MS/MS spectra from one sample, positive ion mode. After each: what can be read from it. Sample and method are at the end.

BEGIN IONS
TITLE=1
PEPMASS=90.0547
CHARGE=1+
44.0494 100 C2H6N+
72.0810 35
44.0261 9
END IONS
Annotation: Composition C3H8NO2+; not identified further. Estimated probability 0.98. Eluted at 3.8 min. CE 50.

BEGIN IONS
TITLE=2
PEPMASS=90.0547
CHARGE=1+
44.0494 100 C2H6N+
72.0809 33
78.0669 9
END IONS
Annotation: Composition C3H8NO2+; not identified further. Estimated probability 1.00. Eluted at 4.0 min. CE 50.
Structure candidates for C3H7NO2 [M+H]+, most likely first: Alanine, CC(N)C(=O)O (0.09); beta-Alanine, NCCC(=O)O (0.04); Sarcosine, CNCC(=O)O (0.04); something else (0.83)

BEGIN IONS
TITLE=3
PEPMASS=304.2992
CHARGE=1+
91.0541 100 C7H7+
304.2997 53 C21H38N+ (precursor)
58.0650 37 C3H8N+
212.2373 22 C14H30N+
END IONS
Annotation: [M]+ of C21H38N: Benzododecinium, CCCCCCCCCCCC[N+](C)(C)Cc1ccccc1, or an isomer much like it. Likely class: Benzene and substituted derivatives. Estimated probability 0.97. Eluted at 3.9 min. CE 50.
Structure candidates for C21H38N [M]+, most likely first: Benzododecinium, CCCCCCCCCCCC[N+](C)(C)Cc1ccccc1 (0.97); something else (0.03)

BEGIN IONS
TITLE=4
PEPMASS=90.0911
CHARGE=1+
44.0494 100 C2H6N+
90.0913 34 C4H12NO+ (precursor)
72.0808 34 C4H10N+
END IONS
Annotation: C4H12NO+; most likely C4H11NO as [M+H]+. No structure assigned. Estimated probability 0.99. Eluted at 4.0 min. CE 50.
Structure candidates for C4H11NO [M+H]+, most likely first: Dimethylethanolamine, CN(C)CCO (0.38); 2-(ethylamino)ethanol, CCNCCO (0.12); 3-(methylamino)propan-1-ol, CNCCCO (0.04); something else (0.46)

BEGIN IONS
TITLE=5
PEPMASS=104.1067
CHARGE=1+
104.1069 100 C5H14NO+ (precursor)
60.0807 22 C3H10N+
58.0652 17 C3H8N+
86.9580 9
END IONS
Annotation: Composition C5H14NO+; not identified further. Estimated probability 1.00. Eluted at 3.8 min. CE 50.

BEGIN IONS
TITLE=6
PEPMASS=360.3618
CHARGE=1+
91.0543 100 C7H7+
360.3601 60 C25H46N+ (precursor)
268.3000 36 C18H38N+
58.0650 31 C3H8N+
304.1041 30
107.9984 24
END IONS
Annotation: Composition C25H46N+; not identified further. Estimated probability 1.00. Eluted at 3.9 min. CE 50.

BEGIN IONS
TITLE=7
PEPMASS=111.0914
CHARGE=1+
111.0915 100 C6H11N2+ (precursor)
70.0651 23 C4H8N+
100.0109 4
94.8565 3
END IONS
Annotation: Composition C6H11N2+; not identified further. Estimated probability 0.99. Eluted at 4.0 min. CE 50.

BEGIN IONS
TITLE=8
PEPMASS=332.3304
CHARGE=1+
91.0541 100 C7H7+
332.3307 83 C23H42N+ (precursor)
58.0650 39 C3H8N+
240.2684 26 C16H34N+
END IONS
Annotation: [M]+ of C23H42N: Benzyl-dimethyl-tetradecylammonium, CCCCCCCCCCCCCC[N+](C)(C)Cc1ccccc1, or an isomer much like it. Likely class: Benzene and substituted derivatives. Estimated probability 0.97. Eluted at 3.8 min. CE 50.
Structure candidates for C23H42N [M]+, most likely first: Benzyl-dimethyl-tetradecylammonium, CCCCCCCCCCCCCC[N+](C)(C)Cc1ccccc1 (0.97); something else (0.03)

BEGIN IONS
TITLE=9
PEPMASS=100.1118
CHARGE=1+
100.1121 100 C6H14N+ (precursor)
83.0856 43 C6H11+
55.0540 24 C4H7+
58.8898 18
END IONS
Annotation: Composition C6H14N+; not identified further. Estimated probability 1.00. Eluted at 3.9 min. CE 50.

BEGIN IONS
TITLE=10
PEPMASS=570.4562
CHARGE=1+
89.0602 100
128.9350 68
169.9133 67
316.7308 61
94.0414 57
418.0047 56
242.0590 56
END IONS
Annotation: Not annotated. Eluted at 3.9 min. CE 50.

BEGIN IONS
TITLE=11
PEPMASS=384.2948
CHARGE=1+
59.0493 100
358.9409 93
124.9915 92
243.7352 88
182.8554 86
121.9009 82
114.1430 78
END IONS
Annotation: No confident match or formula. Eluted at 3.9 min. CE 50.

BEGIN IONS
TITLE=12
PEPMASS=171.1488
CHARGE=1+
46.0649 100 C2H8N+
72.0444 90 C3H6NO+
89.0709 79 C3H9N2O+
171.1501 43 C9H19N2O+ (precursor)
55.0541 36 C4H7+
129.0446 16
END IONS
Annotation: Best structure, with high confidence: 3-Cyclohexyl-1,1-dimethylurea, CN(C)C(=O)NC1CCCCC1 (C9H18N2O, [M+H]+). Likely class: Organic carbonic acids and derivatives. Estimated probability 0.91. Eluted at 3.9 min. CE 50.
Structure candidates for C9H18N2O [M+H]+, most likely first: 3-Cyclohexyl-1,1-dimethylurea, CN(C)C(=O)NC1CCCCC1 (0.91); something else (0.09)

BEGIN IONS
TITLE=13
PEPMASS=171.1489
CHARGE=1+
46.0650 100 C2H8N+
72.0445 93 C3H6NO+
55.0542 41 C4H7+
89.0707 40 C3H9N2O+
171.1498 39 C9H19N2O+ (precursor)
END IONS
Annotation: C9H19N2O+; most likely C9H18N2O as [M+H]+. No structure assigned. Estimated probability 0.99. Eluted at 4.0 min. CE 50.
Structure candidates for C9H18N2O [M+H]+, most likely first: 3-Cyclohexyl-1,1-dimethylurea, CN(C)C(=O)NC1CCCCC1 (0.19); something else (0.81)

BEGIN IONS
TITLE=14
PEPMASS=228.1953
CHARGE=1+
95.0857 100 C7H11+
67.0542 50 C5H7+
60.0808 47
81.0699 39 C6H9+
55.0545 33 C4H7+
188.9970 30
END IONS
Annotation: Composition C13H26NO2+; not identified further. Estimated probability 1.00. Eluted at 3.8 min. CE 50.

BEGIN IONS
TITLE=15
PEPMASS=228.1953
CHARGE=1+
95.0855 100 C7H11+
55.0544 85 C4H7+
67.0544 77 C5H7+
69.0697 60 C5H9+
131.1752 47
171.8583 45
END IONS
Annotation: Composition C13H26NO2+; not identified further. Estimated probability 0.96. Eluted at 3.9 min. CE 50.

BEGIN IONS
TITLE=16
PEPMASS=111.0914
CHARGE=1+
111.0915 100 C6H11N2+ (precursor)
70.0651 18 C4H8N+
100.0108 3
55.9382 3
END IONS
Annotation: Composition C6H11N2+; not identified further. Estimated probability 0.98. Eluted at 3.9 min. CE 50.

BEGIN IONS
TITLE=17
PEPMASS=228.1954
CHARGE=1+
95.0853 100 C7H11+
67.0543 62 C5H7+
89.0398 50
END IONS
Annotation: Composition C13H26NO2+; not identified further. Estimated probability 0.99. Eluted at 4.0 min. CE 50.

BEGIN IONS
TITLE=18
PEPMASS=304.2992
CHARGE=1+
91.0541 100 C7H7+
304.2996 63 C21H38N+ (precursor)
58.0650 38 C3H8N+
212.2372 21 C14H30N+
END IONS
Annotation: [M]+ of C21H38N: Benzododecinium, CCCCCCCCCCCC[N+](C)(C)Cc1ccccc1, or an isomer much like it. Estimated probability 0.97. Eluted at 3.8 min. CE 50.
Structure candidates for C21H38N [M]+, most likely first: Benzododecinium, CCCCCCCCCCCC[N+](C)(C)Cc1ccccc1 (0.97); something else (0.03)

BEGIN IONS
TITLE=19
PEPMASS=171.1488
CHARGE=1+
46.0650 100 C2H8N+
72.0445 65 C3H6NO+
89.0712 57 C3H9N2O+
83.0857 40 C6H11+ from *C1CCCCC1
171.1491 38 C9H19N2O+ (precursor)
55.0543 29 C4H7+
END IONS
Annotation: Best structure, with high confidence: 3-Cyclohexyl-1,1-dimethylurea, CN(C)C(=O)NC1CCCCC1 (C9H18N2O, [M+H]+). Estimated probability 0.92. Eluted at 3.8 min. CE 50.
Structure candidates for C9H18N2O [M+H]+, most likely first: 3-Cyclohexyl-1,1-dimethylurea, CN(C)C(=O)NC1CCCCC1 (0.92); something else (0.08)

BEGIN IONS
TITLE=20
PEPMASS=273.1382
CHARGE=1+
180.0805 100 C13H10N+
167.0726 76 C12H9N+•
273.1370 32 C19H17N2+ (precursor)
71.0528 20
END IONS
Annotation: Composition C19H17N2+; not identified further. Estimated probability 0.94. Eluted at 4.0 min. CE 50.
Structure candidates for C19H16N2 [M+H]+, most likely first: N,N'-diphenylbenzenecarboximidamide, c1ccc(N=C(Nc2ccccc2)c2ccccc2)cc1 (0.09); N-(benzhydrylideneamino)aniline, c1ccc(NN=C(c2ccccc2)c2ccccc2)cc1 (0.04); something else (0.87)

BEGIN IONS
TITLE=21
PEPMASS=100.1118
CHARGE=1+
100.1117 100 C6H14N+ (precursor)
55.0541 39 C4H7+
83.0857 22 C6H11+
47.9255 15
41.9486 15
END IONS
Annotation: Composition C6H14N+; not identified further. Estimated probability 0.99. Eluted at 3.8 min. CE 50.

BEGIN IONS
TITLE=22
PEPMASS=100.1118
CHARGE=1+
100.1120 100 C6H14N+ (precursor)
55.0541 29 C4H7+
83.0855 28 C6H11+
54.9173 15
END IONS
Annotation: Composition C6H14N+; not identified further. Estimated probability 1.00. Eluted at 4.0 min. CE 50.

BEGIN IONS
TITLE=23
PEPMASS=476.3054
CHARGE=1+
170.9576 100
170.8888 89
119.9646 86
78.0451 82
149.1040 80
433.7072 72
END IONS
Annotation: No confident match or formula. Eluted at 4.0 min. CE 50.

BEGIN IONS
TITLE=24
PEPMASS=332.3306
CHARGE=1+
91.0541 100 C7H7+
332.3308 76 C23H42N+ (precursor)
58.0650 42 C3H8N+
240.2685 25 C16H34N+
END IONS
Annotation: [M]+ of C23H42N: Benzyl-dimethyl-tetradecylammonium, CCCCCCCCCCCCCC[N+](C)(C)Cc1ccccc1, or an isomer much like it. Estimated probability 0.97. Eluted at 4.0 min. CE 50.
Structure candidates for C23H42N [M]+, most likely first: Benzyl-dimethyl-tetradecylammonium, CCCCCCCCCCCCCC[N+](C)(C)Cc1ccccc1 (0.97); something else (0.03)

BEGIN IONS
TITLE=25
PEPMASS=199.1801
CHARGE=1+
74.0963 100 C4H12N+
100.0757 28 C5H10NO+
122.8769 23
55.0833 21
77.8902 18
55.0540 16 C4H7+
END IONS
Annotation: C11H23N2O+; most likely C11H22N2O as [M+H]+. No structure assigned. Estimated probability 0.91. Eluted at 3.8 min. CE 50.
Structure candidates for C11H22N2O [M+H]+, most likely first: 3-cyclohexyl-1,1-diethylurea, CCN(CC)C(=O)NC1CCCCC1 (0.20); something else (0.80)

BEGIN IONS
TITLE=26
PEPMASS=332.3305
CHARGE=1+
91.0541 100 C7H7+
332.3308 82 C23H42N+ (precursor)
58.0651 39 C3H8N+
240.2685 27 C16H34N+
END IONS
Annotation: [M]+ of C23H42N: Benzyl-dimethyl-tetradecylammonium, CCCCCCCCCCCCCC[N+](C)(C)Cc1ccccc1, or an isomer much like it. Estimated probability 0.97. Eluted at 3.9 min. CE 50.
Structure candidates for C23H42N [M]+, most likely first: Benzyl-dimethyl-tetradecylammonium, CCCCCCCCCCCCCC[N+](C)(C)Cc1ccccc1 (0.97); something else (0.03)

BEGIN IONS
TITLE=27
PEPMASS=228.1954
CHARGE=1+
95.0856 100 C7H11+
81.0703 53 C6H9+
55.0544 48 C4H7+
89.9018 34
109.1014 34 C8H13+
147.8229 33
END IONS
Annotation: Composition C13H26NO2+; not identified further. Estimated probability 1.00. Eluted at 3.9 min. CE 50.

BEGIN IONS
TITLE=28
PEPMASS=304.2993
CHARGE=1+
91.0541 100 C7H7+
304.2995 53 C21H38N+ (precursor)
58.0650 36 C3H8N+
212.2368 24 C14H30N+
END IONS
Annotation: Composition C21H38N+; not identified further. Estimated probability 1.00. Eluted at 4.0 min. CE 50.

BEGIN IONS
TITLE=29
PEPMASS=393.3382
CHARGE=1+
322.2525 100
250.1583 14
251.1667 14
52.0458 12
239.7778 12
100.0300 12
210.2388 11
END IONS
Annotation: No confident match or formula. Eluted at 3.8 min. CE 50.

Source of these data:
MS platform: Thermo Orbitrap Exploris 240
Run type: blank
Title: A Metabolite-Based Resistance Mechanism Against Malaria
